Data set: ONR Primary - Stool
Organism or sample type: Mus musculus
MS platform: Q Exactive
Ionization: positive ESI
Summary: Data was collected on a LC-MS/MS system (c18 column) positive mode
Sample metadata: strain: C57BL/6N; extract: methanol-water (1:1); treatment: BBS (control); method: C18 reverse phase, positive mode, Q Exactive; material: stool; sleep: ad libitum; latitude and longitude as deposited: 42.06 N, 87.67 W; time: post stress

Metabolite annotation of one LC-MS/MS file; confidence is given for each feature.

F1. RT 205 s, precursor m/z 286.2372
above 40% of base peak: m/z 268.227 [C16H30NO2+ loss of H2O] 286.237 [precursor]
10-40%: m/z 70.065 [C4H8N+] 240.196 [C14H26NO2+ loss of C2H6O]
below 10%: m/z 84.081 [C5H10N+] 196.035 222.184 [C14H24NO+ loss of C2H8O2] 226.095 263.023 270.206 [C15H28NO3+ loss of CH4]
Assignment: C16H32NO3+; most likely C16H31NO3 as [M+H]+. No structure assigned. Confidence 0.81.
Chance of each structure for C16H31NO3 [M+H]+: CC1NC(CCCCCCCCCC(=O)O)CCC1O (in silico): 13% | none of these: 87%

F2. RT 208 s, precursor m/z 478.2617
above 40% of base peak: m/z 126.022 [C2H8NO3S+] 353.247 [C24H33O2+ loss of C2H7NO3S] 478.261 [precursor]
10-40%: m/z 107.086 [C8H11+] 119.085 [C9H11+] 133.101 [C10H13+] 208.064 [C7H14NO4S+] 229.159 [C16H21O+] 243.175 [C17H23O+] 335.237 [C24H31O+ loss of C2H9NO4S]
Assignment: Ion formula C26H40NO5S+; adduct and structure open. Likely class: Steroids and steroid derivatives. Confidence 0.99.

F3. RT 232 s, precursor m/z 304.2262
above 40% of base peak: m/z 304.226 [precursor]
10-40%: m/z 180.101 [C10H14NO2+ loss of C9H16]
below 10%: m/z 91.054 [C7H7+] 124.076 [C7H10NO+ loss of C12H20O]
Assignment: Ion formula C19H30NO2+; adduct and structure open. Confidence 0.97.
